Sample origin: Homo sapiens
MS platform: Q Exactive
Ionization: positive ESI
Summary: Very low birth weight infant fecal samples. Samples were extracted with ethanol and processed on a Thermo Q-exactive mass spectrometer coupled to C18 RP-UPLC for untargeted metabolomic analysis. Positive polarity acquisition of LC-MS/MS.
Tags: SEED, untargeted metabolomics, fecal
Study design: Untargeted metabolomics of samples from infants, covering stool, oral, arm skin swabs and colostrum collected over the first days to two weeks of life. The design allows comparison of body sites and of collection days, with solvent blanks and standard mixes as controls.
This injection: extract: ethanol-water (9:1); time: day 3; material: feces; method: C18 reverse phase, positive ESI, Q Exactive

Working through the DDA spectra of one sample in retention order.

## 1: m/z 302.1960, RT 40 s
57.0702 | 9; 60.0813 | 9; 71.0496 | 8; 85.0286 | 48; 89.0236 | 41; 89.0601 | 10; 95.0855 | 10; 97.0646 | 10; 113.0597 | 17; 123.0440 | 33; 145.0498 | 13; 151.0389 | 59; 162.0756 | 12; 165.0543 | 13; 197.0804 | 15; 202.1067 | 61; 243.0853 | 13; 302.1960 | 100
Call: Fragments are those of a acylcarnitine. Mass fits CAR 8:1;O, C15H27NO5, as [M+H]+.
Peak assignments: 57.0702: C4H9+; 60.0813: C3H10N+; 71.0496: C4H7O+; 85.0286: C4H5O2+; 89.0236: C3H5O3+; 89.0601: C4H9O2+; 95.0855: C7H11+; 97.0646: C6H9O+; 113.0597: C6H9O2+; 123.0440: C7H7O2+; 145.0498: C6H9O4+; 151.0389: C8H7O3+; 162.0756: C6H12NO4+; 165.0543: C9H9O3+; 202.1067: C9H16NO4+; 302.1960: precursor

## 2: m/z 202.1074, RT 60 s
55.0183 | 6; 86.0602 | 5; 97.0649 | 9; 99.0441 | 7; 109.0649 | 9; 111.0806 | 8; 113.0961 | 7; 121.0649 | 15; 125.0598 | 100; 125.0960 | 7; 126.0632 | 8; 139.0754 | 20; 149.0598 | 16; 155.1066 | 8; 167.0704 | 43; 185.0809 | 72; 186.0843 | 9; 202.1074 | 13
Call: Composition C9H16NO4+; not identified further.
Peak assignments: 55.0183: C3H3O+; 97.0649: C6H9O+; 99.0441: C5H7O2+; 109.0649: C7H9O+ (loss of C2H7NO3); 111.0806: C7H11O+ (loss of C2H5NO3); 113.0961: C7H13O+ (loss of C2H3NO3); 121.0649: C8H9O+ (loss of CH7NO3); 125.0598: C7H9O2+ (loss of C2H7NO2); 125.0960: C8H13O+ (loss of CH3NO3); 139.0754: C8H11O2+ (loss of CH5NO2); 149.0598: C9H9O2+ (loss of 2 H2O + NH3); 167.0704: C9H11O3+ (loss of H2O + NH3); 185.0809: C9H13O4+ (loss of NH3); 202.1074: precursor

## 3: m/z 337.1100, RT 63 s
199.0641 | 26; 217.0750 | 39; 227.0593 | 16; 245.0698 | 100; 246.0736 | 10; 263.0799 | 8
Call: Not annotated.

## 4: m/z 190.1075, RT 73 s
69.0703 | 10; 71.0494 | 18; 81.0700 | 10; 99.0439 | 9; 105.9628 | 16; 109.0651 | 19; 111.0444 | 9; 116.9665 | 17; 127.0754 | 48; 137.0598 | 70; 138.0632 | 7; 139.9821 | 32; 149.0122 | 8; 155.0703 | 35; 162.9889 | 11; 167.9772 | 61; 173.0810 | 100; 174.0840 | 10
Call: Ion C8H16NO4+, likely [M+NH4]+ of C8H12O4; structure open.
Peak assignments: 69.0703: C5H9+; 71.0494: C4H7O+; 81.0700: C6H9+; 99.0439: C5H7O2+ (loss of C3H9NO2); 109.0651: C7H9O+ (loss of CH7NO3); 111.0444: C6H7O2+ (loss of C2H9NO2); 127.0754: C7H11O2+ (loss of CH5NO2); 137.0598: C8H9O2+ (loss of 2 H2O + NH3); 155.0703: C8H11O3+ (loss of H2O + NH3); 173.0810: C8H13O4+ (loss of NH3)

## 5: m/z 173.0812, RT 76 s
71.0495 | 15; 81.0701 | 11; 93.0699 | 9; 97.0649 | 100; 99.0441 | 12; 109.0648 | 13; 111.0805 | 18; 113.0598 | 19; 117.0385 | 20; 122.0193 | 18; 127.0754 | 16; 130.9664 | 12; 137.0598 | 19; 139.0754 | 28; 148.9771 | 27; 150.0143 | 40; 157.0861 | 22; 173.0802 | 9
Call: Composition C8H13O4+; not identified further.
Peak assignments: 71.0495: C4H7O+; 81.0701: C6H9+ (loss of C2H4O4); 93.0699: C7H9+ (loss of CH4O4); 97.0649: C6H9O+ (loss of C2H4O3); 99.0441: C5H7O2+ (loss of C3H6O2); 109.0648: C7H9O+ (loss of CH2O2 + H2O); 111.0805: C7H11O+ (loss of CH2O3); 113.0598: C6H9O2+ (loss of C2H4O2); 127.0754: C7H11O2+ (loss of CH2O2); 137.0598: C8H9O2+ (loss of 2 H2O); 173.0802: precursor

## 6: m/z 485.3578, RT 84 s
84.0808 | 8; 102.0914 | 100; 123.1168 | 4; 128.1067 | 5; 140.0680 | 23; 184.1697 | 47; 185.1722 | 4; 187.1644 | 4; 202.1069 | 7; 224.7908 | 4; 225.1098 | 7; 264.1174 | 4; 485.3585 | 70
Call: Ion C26H49N2O6+, likely [M+H]+ of C26H48N2O6; structure open.
Peak assignments: 84.0808: C5H10N+; 102.0914: C5H12NO+; 123.1168: C9H15+; 128.1067: C7H14NO+; 184.1697: C11H22NO+; 202.1069: C9H16NO4+; 485.3585: precursor
Candidates for C26H48N2O6 [M+H]+, with the chance of each: 49% CC1(C)CC(OC(=O)CCC(=O)OC2CC(C)(C)N(CCO)C(C)(C)C2)CC(C)(C)N1CCO; 5% CCON1C(C)(C)CC(OC(=O)CCC(=O)OC2CC(C)(C)N(OCC)C(C)(C)C2)CC1(C)C; 46% something else

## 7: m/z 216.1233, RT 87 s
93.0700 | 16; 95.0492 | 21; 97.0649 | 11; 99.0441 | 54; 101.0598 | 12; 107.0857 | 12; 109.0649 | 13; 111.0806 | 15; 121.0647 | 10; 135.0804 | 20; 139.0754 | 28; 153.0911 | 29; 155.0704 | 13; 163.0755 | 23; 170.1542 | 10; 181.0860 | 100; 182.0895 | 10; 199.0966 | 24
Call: Composition C10H18NO4+; not identified further.
Peak assignments: 93.0700: C7H9+; 95.0492: C6H7O+; 97.0649: C6H9O+; 99.0441: C5H7O2+; 101.0598: C5H9O2+; 107.0857: C8H11+; 109.0649: C7H9O+; 111.0806: C7H11O+; 121.0647: C8H9O+ (loss of C2H9NO3); 135.0804: C9H11O+ (loss of CH7NO3); 139.0754: C8H11O2+ (loss of C2H7NO2); 153.0911: C9H13O2+ (loss of CH5NO2); 155.0704: C8H11O3+ (loss of C2H7NO); 163.0755: C10H11O2+ (loss of 2 H2O + NH3); 181.0860: C10H13O3+ (loss of H2O + NH3); 199.0966: C10H15O4+ (loss of NH3)

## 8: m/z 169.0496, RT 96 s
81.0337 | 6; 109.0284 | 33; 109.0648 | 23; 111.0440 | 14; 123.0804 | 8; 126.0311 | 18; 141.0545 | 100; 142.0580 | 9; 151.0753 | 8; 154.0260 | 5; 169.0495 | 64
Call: Ion C8H9O4+, likely [M+H]+ of C8H8O4; structure open.
Peak assignments: 81.0337: C5H5O+ (loss of C3H4O3); 109.0284: C6H5O2+ (loss of C2H4O2); 111.0440: C6H7O2+ (loss of C2H2O2); 126.0311: C6H6O3+•; 141.0545: C7H9O3+ (loss of CO); 169.0495: precursor
Candidates for C8H8O4 [M+H]+, with the chance of each: 30% 2,6-Dimethoxyquinone, COC1=CC(=O)C=C(OC)C1=O; 17% 2,5-Dimethoxy-1,4-benzoquinone, COC1=CC(=O)C(OC)=CC1=O; 9% 4,5-dimethoxycyclohexa-3,5-diene-1,2-dione, COC1=CC(=O)C(=O)C=C1OC; 5% 3,5-dimethoxycyclohexa-3,5-diene-1,2-dione, COC1=CC(=O)C(=O)C(OC)=C1; 39% something else

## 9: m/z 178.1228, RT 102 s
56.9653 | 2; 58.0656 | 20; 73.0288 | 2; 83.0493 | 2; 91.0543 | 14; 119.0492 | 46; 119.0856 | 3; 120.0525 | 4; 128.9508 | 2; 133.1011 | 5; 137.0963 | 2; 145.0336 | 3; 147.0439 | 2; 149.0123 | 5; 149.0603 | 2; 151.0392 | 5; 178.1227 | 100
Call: Composition C11H16NO+; not identified further.
Peak assignments: 58.0656: C3H8N+; 83.0493: C5H7O+ (loss of C6H9N); 91.0543: C7H7+ (loss of C4H9NO); 119.0492: C8H7O+ (loss of C3H9N); 119.0856: C9H11+ (loss of C2H5NO); 133.1011: C10H13+ (loss of CH3NO); 137.0963: C9H13O+ (loss of C2H3N); 178.1227: precursor
Candidates for C11H16NO [M]+, with the chance of each: 8% (3-formylphenyl)methyl-trimethylazanium, C[N+](C)(C)Cc1cccc(C=O)c1; 5% (2-formylphenyl)methyl-trimethylazanium, C[N+](C)(C)Cc1ccccc1C=O; 87% something else

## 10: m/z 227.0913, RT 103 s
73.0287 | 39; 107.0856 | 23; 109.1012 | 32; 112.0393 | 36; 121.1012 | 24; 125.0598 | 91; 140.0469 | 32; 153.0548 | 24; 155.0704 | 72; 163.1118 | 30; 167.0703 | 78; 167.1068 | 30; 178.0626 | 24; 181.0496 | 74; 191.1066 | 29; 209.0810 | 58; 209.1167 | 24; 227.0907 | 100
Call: Ion C11H15O5+, likely [M+H]+ of C11H14O5; structure open.
Peak assignments: 73.0287: C3H5O2+; 107.0856: C8H11+; 109.1012: C8H13+; 121.1012: C9H13+; 125.0598: C7H9O2+; 140.0469: C7H8O3+•; 153.0548: C8H9O3+ (loss of C3H6O2); 155.0704: C8H11O3+ (loss of C3H4O2); 167.0703: C9H11O3+ (loss of C2H4O2); 178.0626: C10H10O3+•; 181.0496: C9H9O4+ (loss of C2H6O); 209.0810: C11H13O4+ (loss of H2O); 227.0907: precursor
Candidates for C11H14O5 [M+H]+, with the chance of each: 10% 3-hydroxy-1-(2-hydroxy-4,5-dimethoxyphenyl)propan-1-one, COc1cc(O)c(C(=O)CCO)cc1OC; 90% something else

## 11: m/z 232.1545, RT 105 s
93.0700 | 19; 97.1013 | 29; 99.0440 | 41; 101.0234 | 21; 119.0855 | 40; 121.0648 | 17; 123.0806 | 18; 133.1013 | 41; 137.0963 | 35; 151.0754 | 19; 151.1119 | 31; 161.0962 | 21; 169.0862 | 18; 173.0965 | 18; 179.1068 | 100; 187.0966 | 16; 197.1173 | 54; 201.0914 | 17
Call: Ion C11H22NO4+, likely [M+NH4]+ of C11H18O4; structure open.
Peak assignments: 93.0700: C7H9+; 97.1013: C7H13+; 99.0440: C5H7O2+; 101.0234: C4H5O3+; 119.0855: C9H11+; 121.0648: C8H9O+; 123.0806: C8H11O+; 133.1013: C10H13+ (loss of CH9NO4); 137.0963: C9H13O+ (loss of C2H9NO3); 151.0754: C9H11O2+ (loss of C2H11NO2); 151.1119: C10H15O+ (loss of CH7NO3); 161.0962: C11H13O+ (loss of H9NO3); 169.0862: C9H13O3+ (loss of C2H9NO); 179.1068: C11H15O2+ (loss of 2 H2O + NH3); 187.0966: C9H15O4+ (loss of C2H7N); 197.1173: C11H17O3+ (loss of H2O + NH3)

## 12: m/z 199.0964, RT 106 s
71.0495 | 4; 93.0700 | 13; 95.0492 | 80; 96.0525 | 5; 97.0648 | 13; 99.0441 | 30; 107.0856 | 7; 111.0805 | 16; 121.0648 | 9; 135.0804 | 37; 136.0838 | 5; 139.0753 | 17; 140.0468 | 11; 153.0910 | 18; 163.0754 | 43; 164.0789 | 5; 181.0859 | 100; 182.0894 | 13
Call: Composition C10H15O4+; not identified further.
Peak assignments: 71.0495: C4H7O+; 93.0700: C7H9+; 95.0492: C6H7O+; 97.0648: C6H9O+; 99.0441: C5H7O2+; 107.0856: C8H11+ (loss of C2H4O4); 111.0805: C7H11O+ (loss of C3H4O3); 121.0648: C8H9O+ (loss of C2H6O3); 135.0804: C9H11O+ (loss of CH2O2 + H2O); 139.0753: C8H11O2+ (loss of C2H4O2); 140.0468: C7H8O3+•; 153.0910: C9H13O2+ (loss of CH2O2); 163.0754: C10H11O2+ (loss of 2 H2O); 181.0859: C10H13O3+ (loss of H2O)

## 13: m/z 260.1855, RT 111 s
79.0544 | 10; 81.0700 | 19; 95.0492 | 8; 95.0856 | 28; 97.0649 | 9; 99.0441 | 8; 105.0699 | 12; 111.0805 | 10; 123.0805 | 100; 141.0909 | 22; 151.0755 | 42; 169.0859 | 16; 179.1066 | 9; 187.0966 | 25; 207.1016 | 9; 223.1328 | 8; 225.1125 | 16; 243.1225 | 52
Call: Ion C13H26NO4+, likely [M+NH4]+ of C13H22O4; structure open.
Peak assignments: 79.0544: C6H7+; 81.0700: C6H9+; 95.0492: C6H7O+; 95.0856: C7H11+; 97.0649: C6H9O+; 99.0441: C5H7O2+; 105.0699: C8H9+; 111.0805: C7H11O+; 123.0805: C8H11O+; 141.0909: C8H13O2+; 179.1066: C11H15O2+ (loss of C2H11NO2); 187.0966: C9H15O4+ (loss of C4H11N)

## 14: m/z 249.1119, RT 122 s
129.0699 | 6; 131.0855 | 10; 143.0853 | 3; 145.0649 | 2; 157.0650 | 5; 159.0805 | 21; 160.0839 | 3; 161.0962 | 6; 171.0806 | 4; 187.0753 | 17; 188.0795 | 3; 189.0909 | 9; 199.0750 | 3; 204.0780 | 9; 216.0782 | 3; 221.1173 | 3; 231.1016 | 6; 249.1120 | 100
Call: Composition C14H17O4+; not identified further.
Peak assignments: 129.0699: C10H9+; 131.0855: C10H11+; 143.0853: C11H11+; 145.0649: C10H9O+; 157.0650: C11H9O+ (loss of C3H8O3); 159.0805: C11H11O+ (loss of C3H6O3); 161.0962: C11H13O+ (loss of C3H4O3); 171.0806: C12H11O+ (loss of C2H6O3); 187.0753: C12H11O2+ (loss of C2H6O2); 189.0909: C12H13O2+ (loss of C2H4O2); 199.0750: C13H11O2+ (loss of CH6O2); 204.0780: C12H12O3+•; 216.0782: C13H12O3+•; 221.1173: C13H17O3+ (loss of CO); 231.1016: C14H15O3+ (loss of H2O); 249.1120: precursor

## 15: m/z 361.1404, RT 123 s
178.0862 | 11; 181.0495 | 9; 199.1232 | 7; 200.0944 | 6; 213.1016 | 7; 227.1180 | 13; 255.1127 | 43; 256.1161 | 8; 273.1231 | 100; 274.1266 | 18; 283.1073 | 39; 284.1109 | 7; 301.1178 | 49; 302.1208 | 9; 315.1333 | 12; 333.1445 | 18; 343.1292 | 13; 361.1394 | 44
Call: Ion C18H21N2O6+, likely [M+H]+ of C18H20N2O6; structure open.
Peak assignments: 178.0862: C10H12NO2+; 181.0495: C9H9O4+; 199.1232: C13H15N2+; 213.1016: C13H13N2O+; 227.1180: C14H15N2O+; 255.1127: C15H15N2O2+; 273.1231: C15H17N2O3+ (loss of C3H4O3); 283.1073: C16H15N2O3+ (loss of C2H6O3); 301.1178: C16H17N2O4+ (loss of C2H4O2); 315.1333: C17H19N2O4+ (loss of CH2O2); 333.1445: C17H21N2O5+ (loss of CO); 343.1292: C18H19N2O5+ (loss of H2O); 361.1394: precursor
Candidates for C18H20N2O6 [M+H]+, with the chance of each: 9% CC1=C(CCC(=O)O)C(=Cc2[nH]c(C=O)c(C)c2CCC(=O)O)NC1=O (in silico); 3% Cc1c(-c2[nH]c(C=O)c(CCC(=O)O)c2C)[nH]c(C=O)c1CCC(=O)O (in silico); 3% Cc1c(C=O)[nH]c(-c2[nH]c(C=O)c(C)c2CCC(=O)O)c1CCC(=O)O (in silico); 85% something else

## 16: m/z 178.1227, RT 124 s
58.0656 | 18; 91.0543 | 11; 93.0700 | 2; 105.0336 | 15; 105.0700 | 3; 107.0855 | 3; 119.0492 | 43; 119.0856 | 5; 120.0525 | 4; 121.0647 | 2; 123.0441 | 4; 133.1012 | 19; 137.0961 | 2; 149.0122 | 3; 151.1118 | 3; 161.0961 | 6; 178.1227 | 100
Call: Composition C11H16NO+; not identified further.
Peak assignments: 58.0656: C3H8N+; 91.0543: C7H7+ (loss of C4H9NO); 93.0700: C7H9+ (loss of C4H7NO); 105.0336: C7H5O+ (loss of C4H11N); 105.0700: C8H9+ (loss of C3H7NO); 107.0855: C8H11+ (loss of C3H5NO); 119.0492: C8H7O+ (loss of C3H9N); 119.0856: C9H11+ (loss of C2H5NO); 121.0647: C8H9O+ (loss of C3H7N); 133.1012: C10H13+ (loss of CH3NO); 137.0961: C9H13O+ (loss of C2H3N); 151.1118: C10H15O+ (loss of HCN); 161.0961: C11H13O+ (loss of NH3); 178.1227: precursor
Candidates for C11H16NO [M]+, with the chance of each: 16% (2-formylphenyl)methyl-trimethylazanium, C[N+](C)(C)Cc1ccccc1C=O; 9% trimethyl(phenacyl)azanium, C[N+](C)(C)CC(=O)c1ccccc1; 6% (3-formylphenyl)methyl-trimethylazanium, C[N+](C)(C)Cc1cccc(C=O)c1; 69% something else

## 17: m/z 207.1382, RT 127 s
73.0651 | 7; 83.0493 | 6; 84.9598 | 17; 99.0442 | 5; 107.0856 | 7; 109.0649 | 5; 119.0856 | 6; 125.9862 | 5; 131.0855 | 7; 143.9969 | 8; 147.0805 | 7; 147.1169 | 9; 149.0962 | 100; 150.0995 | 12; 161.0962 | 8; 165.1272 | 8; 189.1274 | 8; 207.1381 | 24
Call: Composition C13H19O2+; not identified further. May be an in-source fragment.
Peak assignments: 73.0651: C4H9O+; 83.0493: C5H7O+; 99.0442: C5H7O2+; 107.0856: C8H11+; 109.0649: C7H9O+ (loss of C6H10O); 119.0856: C9H11+ (loss of C4H8O2); 131.0855: C10H11+ (loss of C3H8O2); 147.0805: C10H11O+ (loss of C3H8O); 147.1169: C11H15+ (loss of C2H4O2); 149.0962: C10H13O+ (loss of C3H6O); 161.0962: C11H13O+ (loss of C2H6O); 165.1272: C11H17O+ (loss of C2H2O); 189.1274: C13H17O+ (loss of H2O); 207.1381: precursor

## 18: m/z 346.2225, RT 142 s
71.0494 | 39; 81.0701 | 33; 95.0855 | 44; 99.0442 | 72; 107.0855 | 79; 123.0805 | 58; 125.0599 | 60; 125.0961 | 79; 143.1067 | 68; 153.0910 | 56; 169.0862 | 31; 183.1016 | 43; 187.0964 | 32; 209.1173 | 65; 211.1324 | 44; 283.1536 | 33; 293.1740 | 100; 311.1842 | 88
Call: Ion C17H32NO6+, likely [M+NH4]+ of C17H28O6; structure open.
Peak assignments: 71.0494: C4H7O+; 81.0701: C6H9+; 95.0855: C7H11+; 99.0442: C5H7O2+; 107.0855: C8H11+; 123.0805: C8H11O+; 125.0599: C7H9O2+; 125.0961: C8H13O+; 143.1067: C8H15O2+; 153.0910: C9H13O2+; 169.0862: C9H13O3+; 183.1016: C10H15O3+; 187.0964: C9H15O4+; 211.1324: C12H19O3+; 283.1536: C15H23O5+ (loss of C2H9NO); 293.1740: C17H25O4+ (loss of 2 H2O + NH3); 311.1842: C17H27O5+ (loss of H2O + NH3)

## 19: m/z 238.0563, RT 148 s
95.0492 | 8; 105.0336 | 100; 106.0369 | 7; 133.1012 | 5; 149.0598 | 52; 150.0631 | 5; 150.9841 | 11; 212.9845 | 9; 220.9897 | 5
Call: No confident match or formula.

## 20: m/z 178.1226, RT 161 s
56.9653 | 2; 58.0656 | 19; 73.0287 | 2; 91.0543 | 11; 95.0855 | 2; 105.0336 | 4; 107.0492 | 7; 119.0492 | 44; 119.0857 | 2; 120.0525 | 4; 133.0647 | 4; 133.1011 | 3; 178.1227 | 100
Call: Composition C11H16NO+; not identified further.
Peak assignments: 58.0656: C3H8N+; 91.0543: C7H7+ (loss of C4H9NO); 95.0855: C7H11+ (loss of C4H5NO); 105.0336: C7H5O+ (loss of C4H11N); 107.0492: C7H7O+ (loss of C4H9N); 119.0492: C8H7O+ (loss of C3H9N); 119.0857: C9H11+ (loss of C2H5NO); 133.0647: C9H9O+ (loss of C2H7N); 133.1011: C10H13+ (loss of CH3NO); 178.1227: precursor
Candidates for C11H16NO [M]+, with the chance of each: 16% (2-formylphenyl)methyl-trimethylazanium, C[N+](C)(C)Cc1ccccc1C=O; 9% trimethyl(phenacyl)azanium, C[N+](C)(C)CC(=O)c1ccccc1; 6% (3-formylphenyl)methyl-trimethylazanium, C[N+](C)(C)Cc1cccc(C=O)c1; 69% something else

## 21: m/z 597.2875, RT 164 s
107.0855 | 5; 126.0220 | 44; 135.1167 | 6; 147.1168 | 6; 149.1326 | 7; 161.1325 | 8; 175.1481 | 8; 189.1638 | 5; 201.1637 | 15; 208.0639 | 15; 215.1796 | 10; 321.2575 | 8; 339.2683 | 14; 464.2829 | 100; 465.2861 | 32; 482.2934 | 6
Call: Taurochenodeoxycholic acid 3-sulfate, CC(CCC(=O)NCCS(=O)(=O)O)C1CCC2C3C(O)CC4CC(OS(=O)(=O)O)CCC4(C)C3CCC12C or a close isomer (C26H45NO9S2, [M+NH4]+). Likely class: Steroids and steroid derivatives.
Peak assignments: 107.0855: C8H11+; 126.0220: C2H8NO3S+; 135.1167: C10H15+; 147.1168: C11H15+; 149.1326: C11H17+; 161.1325: C12H17+; 175.1481: C13H19+; 189.1638: C14H21+; 201.1637: C15H21+; 208.0639: C7H14NO4S+; 215.1796: C16H23+; 339.2683: C24H35O+; 464.2829: C22H42NO9+
Candidates for C26H45NO9S2 [M+NH4]+, with the chance of each: 38% Taurochenodeoxycholic acid 3-sulfate, CC(CCC(=O)NCCS(=O)(=O)O)C1CCC2C3C(O)CC4CC(OS(=O)(=O)O)CCC4(C)C3CCC12C; 12% Taurochenodeoxycholic acid 7-sulfate, CC(CCC(=O)NCCS(=O)(=O)O)C1CCC2C3C(OS(=O)(=O)O)CC4CC(O)CCC4(C)C3CCC12C; 9% taurodeoxycholic acid 3-sulfate, CC(CCC(=O)NCCS(=O)(=O)O)C1CCC2C3CCC4CC(OS(=O)(=O)O)CCC4(C)C3CC(O)C12C; 41% something else

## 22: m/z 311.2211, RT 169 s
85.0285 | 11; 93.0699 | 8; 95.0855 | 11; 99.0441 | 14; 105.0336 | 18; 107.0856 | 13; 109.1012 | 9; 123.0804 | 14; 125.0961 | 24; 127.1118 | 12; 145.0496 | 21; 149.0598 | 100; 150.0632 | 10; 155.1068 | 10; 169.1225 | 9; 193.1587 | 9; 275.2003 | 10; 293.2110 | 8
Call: Composition C18H31O4+; not identified further.
Peak assignments: 85.0285: C4H5O2+; 93.0699: C7H9+; 95.0855: C7H11+; 99.0441: C5H7O2+; 105.0336: C7H5O+; 107.0856: C8H11+; 109.1012: C8H13+; 123.0804: C8H11O+; 125.0961: C8H13O+; 127.1118: C8H15O+; 145.0496: C6H9O4+; 149.0598: C9H9O2+; 155.1068: C9H15O2+; 169.1225: C10H17O2+; 193.1587: C13H21O+; 275.2003: C18H27O2+ (loss of 2 H2O); 293.2110: C18H29O3+ (loss of H2O)

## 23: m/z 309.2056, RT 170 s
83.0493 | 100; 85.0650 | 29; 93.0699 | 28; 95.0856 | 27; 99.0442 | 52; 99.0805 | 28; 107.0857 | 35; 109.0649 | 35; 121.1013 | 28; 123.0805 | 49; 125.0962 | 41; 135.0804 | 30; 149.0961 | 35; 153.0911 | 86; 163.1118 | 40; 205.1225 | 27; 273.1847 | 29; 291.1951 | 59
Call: Ion C18H29O4+, likely [M+H]+ of C18H28O4; structure open.
Peak assignments: 83.0493: C5H7O+; 85.0650: C5H9O+; 93.0699: C7H9+; 95.0856: C7H11+; 99.0442: C5H7O2+; 99.0805: C6H11O+; 107.0857: C8H11+; 109.0649: C7H9O+; 121.1013: C9H13+; 123.0805: C8H11O+; 125.0962: C8H13O+; 135.0804: C9H11O+; 149.0961: C10H13O+; 153.0911: C9H13O2+; 163.1118: C11H15O+; 205.1225: C13H17O2+; 273.1847: C18H25O2+ (loss of 2 H2O); 291.1951: C18H27O3+ (loss of H2O)

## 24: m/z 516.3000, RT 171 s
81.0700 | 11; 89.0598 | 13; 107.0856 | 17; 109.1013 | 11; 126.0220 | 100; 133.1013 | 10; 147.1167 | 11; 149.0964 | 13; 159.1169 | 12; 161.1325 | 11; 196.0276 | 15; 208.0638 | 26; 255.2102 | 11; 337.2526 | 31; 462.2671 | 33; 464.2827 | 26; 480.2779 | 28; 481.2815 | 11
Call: Ion C26H46NO7S+, likely [M+H]+ of C26H45NO7S; structure open.
Peak assignments: 81.0700: C6H9+; 107.0856: C8H11+; 109.1013: C8H13+; 126.0220: C2H8NO3S+; 133.1013: C10H13+; 147.1167: C11H15+; 149.0964: C10H13O+; 159.1169: C12H15+; 161.1325: C12H17+; 196.0276: C5H10NO5S+; 208.0638: C7H14NO4S+; 255.2102: C19H27+; 337.2526: C24H33O+; 462.2671: C26H40NO4S+ (loss of 3 H2O); 480.2779: C26H42NO5S+ (loss of 2 H2O)
Candidates for C26H45NO7S [M+H]+, with the chance of each: 10% CC(C(O)CC(=O)NCCS(=O)(=O)O)C1CCC2C3C(O)CC4CC(O)CCC4(C)C3CCC12C (in silico); 4% taurohyocholic acid, CC(CCC(=O)NCCS(=O)(=O)O)C1CCC2C3C(O)C(O)C4CC(O)CCC4(C)C3CCC12C; 4% CC(CCC(=O)NCCS(=O)(=O)O)C1CCC2(O)C3C(O)CC4CC(O)CCC4(C)C3CCC12C; 82% something else

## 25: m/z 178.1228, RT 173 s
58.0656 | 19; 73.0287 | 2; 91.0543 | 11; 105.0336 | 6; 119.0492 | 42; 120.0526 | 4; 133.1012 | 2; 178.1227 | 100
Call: Composition C11H16NO+; not identified further.
Peak assignments: 58.0656: C3H8N+; 91.0543: C7H7+ (loss of C4H9NO); 105.0336: C7H5O+ (loss of C4H11N); 119.0492: C8H7O+ (loss of C3H9N); 133.1012: C10H13+ (loss of CH3NO); 178.1227: precursor
Candidates for C11H16NO [M]+, with the chance of each: 16% (2-formylphenyl)methyl-trimethylazanium, C[N+](C)(C)Cc1ccccc1C=O; 9% trimethyl(phenacyl)azanium, C[N+](C)(C)CC(=O)c1ccccc1; 6% (3-formylphenyl)methyl-trimethylazanium, C[N+](C)(C)Cc1cccc(C=O)c1; 69% something else

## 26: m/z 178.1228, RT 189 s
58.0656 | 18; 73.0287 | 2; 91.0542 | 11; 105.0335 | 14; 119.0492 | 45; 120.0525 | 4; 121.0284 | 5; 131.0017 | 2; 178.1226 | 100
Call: Composition C11H16NO+; not identified further.
Peak assignments: 58.0656: C3H8N+; 91.0542: C7H7+ (loss of C4H9NO); 105.0335: C7H5O+ (loss of C4H11N); 119.0492: C8H7O+ (loss of C3H9N); 178.1226: precursor
Candidates for C11H16NO [M]+, with the chance of each: 16% (2-formylphenyl)methyl-trimethylazanium, C[N+](C)(C)Cc1ccccc1C=O; 9% trimethyl(phenacyl)azanium, C[N+](C)(C)CC(=O)c1ccccc1; 6% (3-formylphenyl)methyl-trimethylazanium, C[N+](C)(C)Cc1cccc(C=O)c1; 69% something else

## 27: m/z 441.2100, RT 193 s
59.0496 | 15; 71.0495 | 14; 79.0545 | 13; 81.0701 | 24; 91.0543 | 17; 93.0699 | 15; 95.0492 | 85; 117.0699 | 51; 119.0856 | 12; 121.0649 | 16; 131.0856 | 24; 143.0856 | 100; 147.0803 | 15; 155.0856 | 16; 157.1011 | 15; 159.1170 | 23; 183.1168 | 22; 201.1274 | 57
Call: Ion C22H33O9+, likely [M+H]+ of C22H32O9; structure open.
Peak assignments: 59.0496: C3H7O+; 71.0495: C4H7O+; 79.0545: C6H7+; 81.0701: C6H9+; 91.0543: C7H7+; 93.0699: C7H9+; 95.0492: C6H7O+; 117.0699: C9H9+; 119.0856: C9H11+; 121.0649: C8H9O+; 131.0856: C10H11+; 143.0856: C11H11+; 147.0803: C10H11O+; 155.0856: C12H11+; 157.1011: C12H13+; 159.1170: C12H15+; 183.1168: C14H15+; 201.1274: C14H17O+

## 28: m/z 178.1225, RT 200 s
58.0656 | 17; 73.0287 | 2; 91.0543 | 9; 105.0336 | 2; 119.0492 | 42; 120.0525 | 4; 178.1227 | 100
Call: Composition C11H16NO+; not identified further. Likely class: Benzene and substituted derivatives.
Peak assignments: 58.0656: C3H8N+; 91.0543: C7H7+ (loss of C4H9NO); 105.0336: C7H5O+ (loss of C4H11N); 119.0492: C8H7O+ (loss of C3H9N); 178.1227: precursor
Candidates for C11H16NO [M]+, with the chance of each: 34% (3-formylphenyl)methyl-trimethylazanium, C[N+](C)(C)Cc1cccc(C=O)c1; 27% (2-formylphenyl)methyl-trimethylazanium, C[N+](C)(C)Cc1ccccc1C=O; 16% trimethyl(phenacyl)azanium, C[N+](C)(C)CC(=O)c1ccccc1; 4% (4-formylphenyl)methyl-trimethylazanium, C[N+](C)(C)Cc1ccc(C=O)cc1; 19% something else

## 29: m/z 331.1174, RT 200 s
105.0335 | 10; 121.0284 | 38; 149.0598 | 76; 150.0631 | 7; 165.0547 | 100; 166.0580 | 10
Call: Ion C18H19O6+, likely [M+H]+ of C18H18O6; structure open. Likely class: Benzene and substituted derivatives.
Peak assignments: 105.0335: C7H5O+; 121.0284: C7H5O2+; 149.0598: C9H9O2+; 165.0547: C9H9O3+
Candidates for C18H18O6 [M+H]+, with the chance of each: 15% O=C(OCCOCCOC(=O)c1ccc(O)cc1)c1ccccc1 (in silico); 3% O=C(OCCOCCOC(=O)c1ccccc1O)c1ccccc1 (in silico); 82% something else
